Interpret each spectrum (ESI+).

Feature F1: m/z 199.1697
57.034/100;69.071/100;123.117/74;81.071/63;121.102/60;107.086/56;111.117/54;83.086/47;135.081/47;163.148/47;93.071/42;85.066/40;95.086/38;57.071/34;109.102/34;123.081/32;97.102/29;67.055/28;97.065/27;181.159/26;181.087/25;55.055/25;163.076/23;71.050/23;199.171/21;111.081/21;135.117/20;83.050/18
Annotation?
Likely formula C12H22O2 ([M+H]+, ion C12H23O2+). Retention time: 15.2 min.
Peak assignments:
55.055: C4H7+
57.034: C3H5O+
57.071: C4H9+
67.055: C5H7+
69.071: C5H9+
71.050: C4H7O+
81.071: C6H9+
83.050: C5H7O+
83.086: C6H11+
85.066: C5H9O+
93.071: C7H9+
95.086: C7H11+
97.065: C6H9O+
97.102: C7H13+
107.086: C8H11+
109.102: C8H13+
111.081: C7H11O+
111.117: C8H15+
121.102: C9H13+
123.117: C9H15+
135.117: C10H15+
163.148: C12H19+
181.159: C12H21O+
199.171: C12H23O2+ precursor

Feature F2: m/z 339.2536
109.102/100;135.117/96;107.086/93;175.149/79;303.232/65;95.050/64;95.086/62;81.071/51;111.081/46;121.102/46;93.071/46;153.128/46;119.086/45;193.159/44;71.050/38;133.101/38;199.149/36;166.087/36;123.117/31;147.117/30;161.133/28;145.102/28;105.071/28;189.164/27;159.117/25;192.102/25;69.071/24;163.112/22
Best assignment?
Likely formula C20H34O4 ([M+H]+, ion C20H35O4+). Retention time: 15.2 min.
Peak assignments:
69.071: C5H9+
71.050: C4H7O+
81.071: C6H9+
93.071: C7H9+
95.050: C6H7O+
95.086: C7H11+
105.071: C8H9+
107.086: C8H11+
109.102: C8H13+
111.081: C7H11O+
119.086: C9H11+
121.102: C9H13+
123.117: C9H15+
133.101: C10H13+
135.117: C10H15+
145.102: C11H13+
147.117: C11H15+
153.128: C10H17O+
159.117: C12H15+
161.133: C12H17+
163.112: C11H15O+
175.149: C13H19+
189.164: C14H21+
193.159: C13H21O+
303.232: C20H31O2+

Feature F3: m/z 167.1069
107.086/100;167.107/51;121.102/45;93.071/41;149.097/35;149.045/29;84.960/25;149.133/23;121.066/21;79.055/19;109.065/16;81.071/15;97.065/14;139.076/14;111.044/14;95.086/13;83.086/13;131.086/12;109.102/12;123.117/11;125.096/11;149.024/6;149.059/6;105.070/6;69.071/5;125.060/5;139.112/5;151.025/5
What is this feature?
Composition C10H15O2+; not identified further. Retention time: 15.2 min.
Peak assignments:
69.071: C5H9+
79.055: C6H7+
81.071: C6H9+
83.086: C6H11+
93.071: C7H9+
95.086: C7H11+
97.065: C6H9O+
105.070: C8H9+
107.086: C8H11+
109.065: C7H9O+
109.102: C8H13+
111.044: C6H7O2+
121.066: C8H9O+
121.102: C9H13+
123.117: C9H15+
125.060: C7H9O2+
125.096: C8H13O+
131.086: C10H11+
139.076: C8H11O2+
139.112: C9H15O+
149.097: C10H13O+
167.107: C10H15O2+ precursor

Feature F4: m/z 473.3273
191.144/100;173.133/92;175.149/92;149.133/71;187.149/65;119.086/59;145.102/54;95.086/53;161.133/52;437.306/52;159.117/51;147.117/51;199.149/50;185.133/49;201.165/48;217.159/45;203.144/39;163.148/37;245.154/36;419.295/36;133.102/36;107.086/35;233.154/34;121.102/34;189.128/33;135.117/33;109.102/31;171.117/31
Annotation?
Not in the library, but it fragments like ilexgeninA (CC1CCC2(C(=O)O)CCC3(C)C(=CCC4C5(C)CCC(O)C(C)(C(=O)O)C5CCC43C)C2C1(C)O) offset by -30.0106 = -CH2O. Ion C29H45O5+, neutral C29H44O5. Treat the relationship as a lead only. Retention time: 15.3 min.
Peak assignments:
95.086: C7H11+
107.086: C8H11+
109.102: C8H13+
119.086: C9H11+
121.102: C9H13+
133.102: C10H13+
135.117: C10H15+
145.102: C11H13+
147.117: C11H15+
149.133: C11H17+
159.117: C12H15+
161.133: C12H17+
163.148: C12H19+
171.117: C13H15+
173.133: C13H17+
175.149: C13H19+
185.133: C14H17+
187.149: C14H19+
189.128: C13H17O+
191.144: C13H19O+
199.149: C15H19+
201.165: C15H21+
217.159: C15H21O+
437.306: C29H41O3+

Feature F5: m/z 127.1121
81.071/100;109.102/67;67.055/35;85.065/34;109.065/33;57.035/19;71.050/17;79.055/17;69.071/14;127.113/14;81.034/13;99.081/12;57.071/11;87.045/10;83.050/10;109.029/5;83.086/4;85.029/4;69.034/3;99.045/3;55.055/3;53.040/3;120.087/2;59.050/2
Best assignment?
Composition C8H15O+; not identified further. Retention time: 15.3 min.
Peak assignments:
57.035: C3H5O+
57.071: C4H9+
67.055: C5H7+
69.071: C5H9+
71.050: C4H7O+
79.055: C6H7+
81.071: C6H9+
83.050: C5H7O+
85.065: C5H9O+
99.081: C6H11O+
109.102: C8H13+
127.113: C8H15O+ precursor

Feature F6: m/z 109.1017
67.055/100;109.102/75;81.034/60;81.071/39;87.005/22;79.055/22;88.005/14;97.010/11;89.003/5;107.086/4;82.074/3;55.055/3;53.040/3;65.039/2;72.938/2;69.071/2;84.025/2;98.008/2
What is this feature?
Composition C8H13+; not identified further. Retention time: 15.3 min.
Peak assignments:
67.055: C5H7+
79.055: C6H7+
81.071: C6H9+
109.102: C8H13+ precursor

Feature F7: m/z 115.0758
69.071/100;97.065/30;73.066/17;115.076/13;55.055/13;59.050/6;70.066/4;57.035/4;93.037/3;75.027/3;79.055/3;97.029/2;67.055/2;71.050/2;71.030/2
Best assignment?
Composition C6H11O2+; not identified further. Likely class: Lactones. Retention time: 15.3 min.
Peak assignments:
55.055: C4H7+
59.050: C3H7O+
69.071: C5H9+
73.066: C4H9O+
97.065: C6H9O+
115.076: C6H11O2+ precursor

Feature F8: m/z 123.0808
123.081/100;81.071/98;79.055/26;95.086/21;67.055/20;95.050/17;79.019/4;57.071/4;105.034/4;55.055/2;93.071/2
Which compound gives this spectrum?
Composition C8H11O+; not identified further. Retention time: 15.3 min.
Peak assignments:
57.071: C4H9+
67.055: C5H7+
79.019: C5H3O+
79.055: C6H7+
81.071: C6H9+
95.050: C6H7O+
95.086: C7H11+
123.081: C8H11O+ precursor

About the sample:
Organism or sample type: Mus musculus
MS platform: Q-Exactive
Preparation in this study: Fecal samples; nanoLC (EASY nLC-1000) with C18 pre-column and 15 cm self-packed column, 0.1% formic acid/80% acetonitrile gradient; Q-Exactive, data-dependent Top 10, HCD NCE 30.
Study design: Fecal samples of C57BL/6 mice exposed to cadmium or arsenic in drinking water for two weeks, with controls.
Sample: strain: C57BL/6; time: 2 weeks exposure; material: feces; medium: drinking water; method: nanoLC Q-Exactive positive DDA
Project: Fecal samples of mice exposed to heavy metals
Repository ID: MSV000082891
